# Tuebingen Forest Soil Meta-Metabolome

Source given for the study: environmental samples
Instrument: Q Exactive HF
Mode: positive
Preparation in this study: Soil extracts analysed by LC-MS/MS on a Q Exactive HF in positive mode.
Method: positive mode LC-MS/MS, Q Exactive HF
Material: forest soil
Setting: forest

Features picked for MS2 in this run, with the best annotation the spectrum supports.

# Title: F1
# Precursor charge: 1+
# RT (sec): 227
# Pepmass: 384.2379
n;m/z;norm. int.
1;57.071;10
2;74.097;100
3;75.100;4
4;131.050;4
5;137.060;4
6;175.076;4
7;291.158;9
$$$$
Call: Ion formula C20H34NO6+; adduct and structure open. Confidence 0.98.
Annotated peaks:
57.071 C4H9+
291.158 C17H23O4+ loss of C3H11NO2

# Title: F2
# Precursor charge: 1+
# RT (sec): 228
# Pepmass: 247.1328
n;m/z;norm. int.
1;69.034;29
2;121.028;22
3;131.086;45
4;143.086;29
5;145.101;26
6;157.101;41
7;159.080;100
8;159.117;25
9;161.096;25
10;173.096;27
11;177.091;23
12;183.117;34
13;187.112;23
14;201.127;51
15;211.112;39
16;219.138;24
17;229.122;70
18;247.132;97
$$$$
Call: Ion formula C15H19O3+; adduct and structure open. Confidence 1.00.
Annotated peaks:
69.034 C4H5O+
121.028 C7H5O2+
143.086 C11H11+
159.080 C11H11O+ loss of C4H8O2
161.096 C11H13O+ loss of C4H6O2
173.096 C12H13O+ loss of C3H6O2
177.091 C11H13O2+ loss of C4H6O
183.117 C14H15+ loss of CH2O2 + H2O
187.112 C13H15O+ loss of C2H4O2
201.127 C14H17O+ loss of CH2O2
211.112 C15H15O+ loss of 2 H2O
219.138 C14H19O2+ loss of CO
229.122 C15H17O2+ loss of H2O
247.132 C15H19O3+ (precursor)

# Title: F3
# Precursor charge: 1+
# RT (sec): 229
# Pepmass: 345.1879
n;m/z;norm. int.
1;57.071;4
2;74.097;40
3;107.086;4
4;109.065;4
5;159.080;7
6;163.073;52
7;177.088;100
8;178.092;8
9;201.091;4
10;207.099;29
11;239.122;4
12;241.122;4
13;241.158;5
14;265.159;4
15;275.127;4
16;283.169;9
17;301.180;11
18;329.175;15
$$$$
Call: Unassigned.

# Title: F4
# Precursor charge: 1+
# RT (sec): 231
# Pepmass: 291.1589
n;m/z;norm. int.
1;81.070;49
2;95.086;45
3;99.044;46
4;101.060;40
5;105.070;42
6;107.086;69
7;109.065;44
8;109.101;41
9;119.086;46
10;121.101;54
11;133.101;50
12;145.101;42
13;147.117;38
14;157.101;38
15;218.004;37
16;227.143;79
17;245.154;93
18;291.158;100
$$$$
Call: Ion C17H23O4+, likely [M+H]+ of C17H22O4; structure open. Confidence 0.74.
Annotated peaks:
81.070 C6H9+
95.086 C7H11+
99.044 C5H7O2+
101.060 C5H9O2+
105.070 C8H9+
107.086 C8H11+
109.065 C7H9O+
109.101 C8H13+
119.086 C9H11+
227.143 C16H19O+ loss of CH2O2 + H2O
245.154 C16H21O2+ loss of CH2O2
291.158 C17H23O4+ (precursor)

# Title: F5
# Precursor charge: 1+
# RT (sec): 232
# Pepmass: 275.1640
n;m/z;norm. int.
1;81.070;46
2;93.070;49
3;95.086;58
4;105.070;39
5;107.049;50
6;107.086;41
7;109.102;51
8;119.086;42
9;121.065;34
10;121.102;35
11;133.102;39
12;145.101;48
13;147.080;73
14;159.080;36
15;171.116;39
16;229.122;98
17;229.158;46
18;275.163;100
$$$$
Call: Ion formula C17H23O3+; adduct and structure open. Confidence 1.00.
Annotated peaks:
81.070 C6H9+
93.070 C7H9+
95.086 C7H11+
105.070 C8H9+
107.049 C7H7O+
107.086 C8H11+
109.102 C8H13+
119.086 C9H11+
121.065 C8H9O+
147.080 C10H11O+
159.080 C11H11O+
229.122 C15H17O2+ loss of C2H6O
229.158 C16H21O+ loss of CH2O2
275.163 C17H23O3+ (precursor)

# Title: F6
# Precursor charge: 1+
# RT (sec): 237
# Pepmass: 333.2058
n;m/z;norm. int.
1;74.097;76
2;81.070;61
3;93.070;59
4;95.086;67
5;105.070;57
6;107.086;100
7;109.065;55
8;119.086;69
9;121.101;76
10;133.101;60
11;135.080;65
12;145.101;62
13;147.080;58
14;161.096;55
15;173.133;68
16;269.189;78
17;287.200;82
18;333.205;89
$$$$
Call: Ion formula C20H29O4+; adduct and structure open. Confidence 1.00.
Annotated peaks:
81.070 C6H9+
93.070 C7H9+
95.086 C7H11+
105.070 C8H9+
107.086 C8H11+
109.065 C7H9O+
119.086 C9H11+
135.080 C9H11O+
147.080 C10H11O+
161.096 C11H13O+
333.205 C20H29O4+ (precursor)

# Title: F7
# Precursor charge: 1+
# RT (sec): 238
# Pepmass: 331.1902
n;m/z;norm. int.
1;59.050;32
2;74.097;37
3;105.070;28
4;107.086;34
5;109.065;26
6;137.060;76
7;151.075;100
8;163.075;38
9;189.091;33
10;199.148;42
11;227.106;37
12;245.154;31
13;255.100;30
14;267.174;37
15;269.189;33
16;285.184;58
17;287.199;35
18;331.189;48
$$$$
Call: Ion formula C20H27O4+; adduct and structure open. Confidence 0.99.
Annotated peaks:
59.050 C3H7O+
105.070 C8H9+
107.086 C8H11+
109.065 C7H9O+
137.060 C8H9O2+
151.075 C9H11O2+
163.075 C10H11O2+
189.091 C12H13O2+
199.148 C15H19+
227.106 C15H15O2+
245.154 C16H21O2+ loss of C4H6O2
267.174 C19H23O+ loss of CH2O2 + H2O
285.184 C19H25O2+ loss of CH2O2
331.189 C20H27O4+ (precursor)

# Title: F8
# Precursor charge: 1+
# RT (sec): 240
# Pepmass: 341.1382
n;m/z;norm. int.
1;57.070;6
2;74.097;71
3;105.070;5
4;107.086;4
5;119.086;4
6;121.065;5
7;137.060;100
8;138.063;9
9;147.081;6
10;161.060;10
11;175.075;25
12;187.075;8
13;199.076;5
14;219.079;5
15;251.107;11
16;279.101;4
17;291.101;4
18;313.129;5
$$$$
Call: Ion formula C20H21O5+; adduct and structure open. Confidence 1.00.
Annotated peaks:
57.070 C4H9+
105.070 C8H9+
107.086 C8H11+
119.086 C9H11+
121.065 C8H9O+
137.060 C8H9O2+
147.081 C10H11O+
161.060 C10H9O2+
175.075 C11H11O2+
187.075 C12H11O2+
199.076 C13H11O2+
251.107 C17H15O2+ loss of C3H6O3
279.101 C18H15O3+ loss of C2H6O2
Structure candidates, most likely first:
pinoresinol, COc1cc(C2OCC3C(c4ccc(O)c(OC)c4)OCC23)ccc1O as [M+H-H2O]+: 23%
COc1cc(C2OCC3C(c4ccc5c(c4)CO5)OCC23)ccc1O as [M+H]+: 3%
not listed: 74%

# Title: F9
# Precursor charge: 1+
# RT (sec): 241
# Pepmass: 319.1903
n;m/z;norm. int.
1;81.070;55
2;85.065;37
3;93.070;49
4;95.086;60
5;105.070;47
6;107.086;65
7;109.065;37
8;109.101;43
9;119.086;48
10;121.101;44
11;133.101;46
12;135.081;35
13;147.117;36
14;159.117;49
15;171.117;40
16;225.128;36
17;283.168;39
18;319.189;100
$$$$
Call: Ion formula C19H27O4+; adduct and structure open. Confidence 0.99.
Annotated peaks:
81.070 C6H9+
85.065 C5H9O+
93.070 C7H9+
95.086 C7H11+
105.070 C8H9+
107.086 C8H11+
109.065 C7H9O+
109.101 C8H13+
119.086 C9H11+
135.081 C9H11O+
225.128 C16H17O+ loss of C3H10O3
319.189 C19H27O4+ (precursor)

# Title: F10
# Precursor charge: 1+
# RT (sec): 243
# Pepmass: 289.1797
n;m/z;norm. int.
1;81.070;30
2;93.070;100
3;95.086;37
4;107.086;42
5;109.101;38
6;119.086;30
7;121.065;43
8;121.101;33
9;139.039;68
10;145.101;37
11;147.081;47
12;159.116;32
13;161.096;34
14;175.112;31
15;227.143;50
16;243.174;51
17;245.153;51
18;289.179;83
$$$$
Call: Ion formula C18H25O3+; adduct and structure open. Confidence 0.99.
Annotated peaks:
81.070 C6H9+
93.070 C7H9+
95.086 C7H11+
107.086 C8H11+
109.101 C8H13+
119.086 C9H11+
121.065 C8H9O+
139.039 C7H7O3+
147.081 C10H11O+
161.096 C11H13O+
175.112 C12H15O+
227.143 C16H19O+ loss of C2H6O2
245.153 C16H21O2+ loss of C2H4O
289.179 C18H25O3+ (precursor)

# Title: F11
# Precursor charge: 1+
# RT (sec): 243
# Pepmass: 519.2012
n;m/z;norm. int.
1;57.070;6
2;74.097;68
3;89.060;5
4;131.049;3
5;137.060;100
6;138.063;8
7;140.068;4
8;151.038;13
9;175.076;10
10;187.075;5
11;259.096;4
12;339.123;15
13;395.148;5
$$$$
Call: No annotation.

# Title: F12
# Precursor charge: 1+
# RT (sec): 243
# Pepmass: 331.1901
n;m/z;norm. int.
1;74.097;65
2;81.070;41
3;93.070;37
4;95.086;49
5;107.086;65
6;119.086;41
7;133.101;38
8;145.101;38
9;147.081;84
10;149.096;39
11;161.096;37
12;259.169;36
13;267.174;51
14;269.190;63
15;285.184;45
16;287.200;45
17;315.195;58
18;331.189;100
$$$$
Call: Ion formula C20H27O4+; adduct and structure open. Confidence 1.00.
Annotated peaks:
81.070 C6H9+
93.070 C7H9+
95.086 C7H11+
107.086 C8H11+
119.086 C9H11+
147.081 C10H11O+
161.096 C11H13O+
259.169 C17H23O2+ loss of C3H4O2
267.174 C19H23O+ loss of CH2O2 + H2O
269.190 C19H25O+ loss of CH2O3
287.200 C19H27O2+ loss of CO2
331.189 C20H27O4+ (precursor)

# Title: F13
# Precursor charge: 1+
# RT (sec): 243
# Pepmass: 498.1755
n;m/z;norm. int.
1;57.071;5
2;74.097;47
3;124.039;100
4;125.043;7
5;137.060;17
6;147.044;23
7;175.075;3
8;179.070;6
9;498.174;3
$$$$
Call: No confident match or formula.

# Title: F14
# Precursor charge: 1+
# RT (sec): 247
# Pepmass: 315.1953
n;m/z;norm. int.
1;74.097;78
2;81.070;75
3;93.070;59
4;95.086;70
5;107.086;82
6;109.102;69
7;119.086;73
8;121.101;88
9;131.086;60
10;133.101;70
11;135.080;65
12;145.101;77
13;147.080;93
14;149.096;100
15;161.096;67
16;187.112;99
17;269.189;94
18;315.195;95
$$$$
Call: Ion formula C20H27O3+; adduct and structure open. Likely class: Prenol lipids. Confidence 1.00.
Annotated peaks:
81.070 C6H9+
93.070 C7H9+
95.086 C7H11+
107.086 C8H11+
109.102 C8H13+
119.086 C9H11+
135.080 C9H11O+
147.080 C10H11O+
161.096 C11H13O+
187.112 C13H15O+
269.189 C19H25O+ loss of CH2O2
315.195 C20H27O3+ (precursor)

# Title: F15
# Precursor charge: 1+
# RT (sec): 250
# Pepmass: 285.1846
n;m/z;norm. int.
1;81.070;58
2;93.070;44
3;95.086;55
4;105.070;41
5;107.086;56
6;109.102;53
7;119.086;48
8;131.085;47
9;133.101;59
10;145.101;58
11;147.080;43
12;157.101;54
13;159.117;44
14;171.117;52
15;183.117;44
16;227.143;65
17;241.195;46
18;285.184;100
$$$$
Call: Ion formula C19H25O2+; adduct and structure open. Confidence 1.00.
Annotated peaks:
81.070 C6H9+
93.070 C7H9+
95.086 C7H11+
105.070 C8H9+
107.086 C8H11+
109.102 C8H13+
119.086 C9H11+
147.080 C10H11O+
183.117 C14H15+
227.143 C16H19O+ loss of C3H6O
241.195 C18H25+ loss of CO2
285.184 C19H25O2+ (precursor)

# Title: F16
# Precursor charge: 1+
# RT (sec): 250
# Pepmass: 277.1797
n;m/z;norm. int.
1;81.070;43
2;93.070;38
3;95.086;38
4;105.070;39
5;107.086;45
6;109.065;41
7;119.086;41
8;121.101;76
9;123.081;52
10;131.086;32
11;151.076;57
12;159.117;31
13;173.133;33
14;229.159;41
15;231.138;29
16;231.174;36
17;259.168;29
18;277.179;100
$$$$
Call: Ion formula C17H25O3+; adduct and structure open. Confidence 0.99.
Annotated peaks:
81.070 C6H9+
93.070 C7H9+
95.086 C7H11+
105.070 C8H9+
107.086 C8H11+
109.065 C7H9O+
119.086 C9H11+
123.081 C8H11O+
151.076 C9H11O2+
229.159 C16H21O+ loss of CH4O2
231.138 C15H19O2+ loss of C2H6O
231.174 C16H23O+ loss of CH2O2
277.179 C17H25O3+ (precursor)

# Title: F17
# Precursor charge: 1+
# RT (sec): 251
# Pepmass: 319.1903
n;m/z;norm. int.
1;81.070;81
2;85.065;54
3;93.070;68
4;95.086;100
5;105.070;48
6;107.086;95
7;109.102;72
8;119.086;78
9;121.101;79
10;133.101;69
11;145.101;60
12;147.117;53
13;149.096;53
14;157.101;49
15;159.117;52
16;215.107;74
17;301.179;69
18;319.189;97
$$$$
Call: Ion formula C19H27O4+; adduct and structure open. Confidence 1.00.
Annotated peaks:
81.070 C6H9+
85.065 C5H9O+
93.070 C7H9+
95.086 C7H11+
105.070 C8H9+
107.086 C8H11+
109.102 C8H13+
119.086 C9H11+
215.107 C14H15O2+
301.179 C19H25O3+ loss of H2O
319.189 C19H27O4+ (precursor)

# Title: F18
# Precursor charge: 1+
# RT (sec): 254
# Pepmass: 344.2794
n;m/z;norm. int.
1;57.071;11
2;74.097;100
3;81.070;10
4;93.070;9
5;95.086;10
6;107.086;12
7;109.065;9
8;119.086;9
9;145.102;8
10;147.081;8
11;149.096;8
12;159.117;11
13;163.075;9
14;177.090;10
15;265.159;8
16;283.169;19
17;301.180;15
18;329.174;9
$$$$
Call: Ion formula C19H38NO4+; adduct and structure open. Another ion of the same compound would help confirm this. Confidence 0.95.
Annotated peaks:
57.071 C4H9+
74.097 C4H12N+
81.070 C6H9+
93.070 C7H9+
95.086 C7H11+
107.086 C8H11+
109.065 C7H9O+
119.086 C9H11+
147.081 C10H11O+
163.075 C10H11O2+

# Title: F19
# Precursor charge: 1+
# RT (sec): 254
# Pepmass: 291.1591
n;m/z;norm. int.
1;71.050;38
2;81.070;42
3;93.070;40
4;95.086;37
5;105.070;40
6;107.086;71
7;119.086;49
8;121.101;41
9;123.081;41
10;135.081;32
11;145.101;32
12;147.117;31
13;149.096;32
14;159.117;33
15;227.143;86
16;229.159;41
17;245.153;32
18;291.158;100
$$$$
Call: No annotation.

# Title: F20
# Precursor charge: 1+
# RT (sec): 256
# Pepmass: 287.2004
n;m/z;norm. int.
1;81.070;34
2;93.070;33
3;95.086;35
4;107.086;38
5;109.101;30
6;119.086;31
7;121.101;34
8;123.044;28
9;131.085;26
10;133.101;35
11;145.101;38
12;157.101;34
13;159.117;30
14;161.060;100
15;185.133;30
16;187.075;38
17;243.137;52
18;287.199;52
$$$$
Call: Ion formula C19H27O2+; adduct and structure open. Confidence 1.00.
Annotated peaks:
81.070 C6H9+
93.070 C7H9+
95.086 C7H11+
107.086 C8H11+
109.101 C8H13+
119.086 C9H11+
123.044 C7H7O2+
161.060 C10H9O2+
185.133 C14H17+
187.075 C12H11O2+
287.199 C19H27O2+ (precursor)

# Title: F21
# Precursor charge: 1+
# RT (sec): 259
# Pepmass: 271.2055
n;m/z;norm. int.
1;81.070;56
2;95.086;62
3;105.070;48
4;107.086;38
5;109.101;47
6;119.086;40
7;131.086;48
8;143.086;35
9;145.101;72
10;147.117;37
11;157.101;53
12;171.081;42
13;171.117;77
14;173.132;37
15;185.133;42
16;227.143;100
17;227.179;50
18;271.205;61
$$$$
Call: Ion formula C19H27O+; adduct and structure open. Confidence 1.00.
Annotated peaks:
81.070 C6H9+
95.086 C7H11+
105.070 C8H9+
107.086 C8H11+
109.101 C8H13+
119.086 C9H11+
143.086 C11H11+
171.081 C12H11O+
185.133 C14H17+ loss of C5H10O
227.143 C16H19O+ loss of C3H8
227.179 C17H23+ loss of C2H4O
271.205 C19H27O+ (precursor)

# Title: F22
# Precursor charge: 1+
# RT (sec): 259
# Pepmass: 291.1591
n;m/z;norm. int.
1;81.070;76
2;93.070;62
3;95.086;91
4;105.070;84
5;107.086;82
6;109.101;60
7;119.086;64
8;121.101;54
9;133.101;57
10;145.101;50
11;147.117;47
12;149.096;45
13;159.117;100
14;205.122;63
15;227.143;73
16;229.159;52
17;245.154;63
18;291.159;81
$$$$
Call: Ion formula C17H23O4+; adduct and structure open. Confidence 0.91.
Annotated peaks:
81.070 C6H9+
93.070 C7H9+
95.086 C7H11+
105.070 C8H9+
107.086 C8H11+
109.101 C8H13+
119.086 C9H11+
205.122 C13H17O2+ loss of C4H6O2
227.143 C16H19O+ loss of CH2O2 + H2O
229.159 C16H21O+ loss of CH2O3
245.154 C16H21O2+ loss of CH2O2
291.159 C17H23O4+ (precursor)

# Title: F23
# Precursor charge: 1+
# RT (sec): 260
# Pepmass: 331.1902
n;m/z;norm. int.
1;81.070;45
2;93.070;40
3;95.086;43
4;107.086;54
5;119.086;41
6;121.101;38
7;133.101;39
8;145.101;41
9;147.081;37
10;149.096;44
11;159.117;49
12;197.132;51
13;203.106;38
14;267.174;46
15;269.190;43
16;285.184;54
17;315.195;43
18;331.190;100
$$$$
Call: Ion formula C20H27O4+; adduct and structure open. Confidence 0.99.
Annotated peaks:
81.070 C6H9+
93.070 C7H9+
95.086 C7H11+
107.086 C8H11+
119.086 C9H11+
147.081 C10H11O+
197.132 C15H17+
203.106 C13H15O2+
267.174 C19H23O+ loss of CH2O2 + H2O
269.190 C19H25O+ loss of CH2O3
331.190 C20H27O4+ (precursor)

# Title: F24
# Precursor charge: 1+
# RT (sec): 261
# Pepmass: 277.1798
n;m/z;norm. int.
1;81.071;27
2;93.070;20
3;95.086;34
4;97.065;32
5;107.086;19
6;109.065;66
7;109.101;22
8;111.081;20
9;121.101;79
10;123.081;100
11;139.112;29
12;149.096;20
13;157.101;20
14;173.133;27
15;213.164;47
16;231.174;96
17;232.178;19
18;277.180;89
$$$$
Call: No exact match. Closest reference: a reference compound, C=C1CCC2C(C)(C(=O)O)CCCC2(C)C1CCC(=CCO)CO ([M+H-H2O]+ 319.2268), shifted by -42.0470 (-C3H6). That gives C17H25O3+. Treat the relationship as a lead only.
Annotated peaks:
81.071 C6H9+
93.070 C7H9+
95.086 C7H11+
97.065 C6H9O+
107.086 C8H11+
109.065 C7H9O+
109.101 C8H13+
123.081 C8H11O+
213.164 C16H21+ loss of CH2O2 + H2O
231.174 C16H23O+ loss of CH2O2
277.180 C17H25O3+ (precursor)

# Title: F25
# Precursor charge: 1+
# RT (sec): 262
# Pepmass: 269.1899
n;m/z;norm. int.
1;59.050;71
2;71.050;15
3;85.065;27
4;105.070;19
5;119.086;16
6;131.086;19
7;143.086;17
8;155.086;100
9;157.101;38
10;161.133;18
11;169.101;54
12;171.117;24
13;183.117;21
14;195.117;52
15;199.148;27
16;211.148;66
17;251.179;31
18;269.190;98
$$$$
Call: Ion formula C19H25O+; adduct and structure open. May be an in-source fragment. Confidence 1.00. May be an in-source fragment of F23.
Annotated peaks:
59.050 C3H7O+
71.050 C4H7O+
85.065 C5H9O+
105.070 C8H9+
119.086 C9H11+
143.086 C11H11+
155.086 C12H11+
161.133 C12H17+
169.101 C13H13+
183.117 C14H15+ loss of C5H10O
195.117 C15H15+ loss of C4H10O
199.148 C15H19+ loss of C4H6O
211.148 C16H19+ loss of C3H6O
251.179 C19H23+ loss of H2O
269.190 C19H25O+ (precursor)

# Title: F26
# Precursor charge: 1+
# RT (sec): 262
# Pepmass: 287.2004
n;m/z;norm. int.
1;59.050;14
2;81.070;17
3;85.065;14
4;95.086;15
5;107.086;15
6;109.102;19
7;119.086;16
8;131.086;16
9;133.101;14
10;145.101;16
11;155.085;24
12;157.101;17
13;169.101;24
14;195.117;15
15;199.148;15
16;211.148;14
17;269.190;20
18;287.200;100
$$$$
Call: Ion formula C19H27O2+; adduct and structure open. Confidence 1.00.
Annotated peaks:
59.050 C3H7O+
81.070 C6H9+
85.065 C5H9O+
95.086 C7H11+
107.086 C8H11+
109.102 C8H13+
119.086 C9H11+
155.085 C12H11+
169.101 C13H13+
199.148 C15H19+ loss of C4H8O2
211.148 C16H19+ loss of C3H8O2
269.190 C19H25O+ loss of H2O
287.200 C19H27O2+ (precursor)

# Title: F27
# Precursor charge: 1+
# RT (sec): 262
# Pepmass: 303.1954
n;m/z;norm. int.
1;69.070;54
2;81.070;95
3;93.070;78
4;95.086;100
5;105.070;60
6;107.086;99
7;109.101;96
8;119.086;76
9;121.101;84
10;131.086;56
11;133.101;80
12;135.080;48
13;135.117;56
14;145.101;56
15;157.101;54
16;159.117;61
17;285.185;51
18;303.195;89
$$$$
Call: Ion formula C19H27O3+; adduct and structure open. Confidence 1.00.
Annotated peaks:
69.070 C5H9+
81.070 C6H9+
93.070 C7H9+
95.086 C7H11+
105.070 C8H9+
107.086 C8H11+
109.101 C8H13+
119.086 C9H11+
135.080 C9H11O+
285.185 C19H25O2+ loss of H2O
303.195 C19H27O3+ (precursor)

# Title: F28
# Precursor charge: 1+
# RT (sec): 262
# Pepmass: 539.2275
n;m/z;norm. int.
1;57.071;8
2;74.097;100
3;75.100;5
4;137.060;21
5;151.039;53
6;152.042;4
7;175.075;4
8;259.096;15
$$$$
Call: No annotation.

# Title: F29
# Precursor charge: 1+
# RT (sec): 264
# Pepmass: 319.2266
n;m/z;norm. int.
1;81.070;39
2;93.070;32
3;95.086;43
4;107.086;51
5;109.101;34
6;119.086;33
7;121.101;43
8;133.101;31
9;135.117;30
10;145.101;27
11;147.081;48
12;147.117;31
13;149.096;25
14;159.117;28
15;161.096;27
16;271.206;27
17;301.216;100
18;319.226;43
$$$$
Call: Ion formula C20H31O3+; adduct and structure open. Confidence 1.00.
Annotated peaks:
81.070 C6H9+
93.070 C7H9+
95.086 C7H11+
107.086 C8H11+
109.101 C8H13+
119.086 C9H11+
147.081 C10H11O+
161.096 C11H13O+
271.206 C19H27O+ loss of CH4O2
301.216 C20H29O2+ loss of H2O
319.226 C20H31O3+ (precursor)
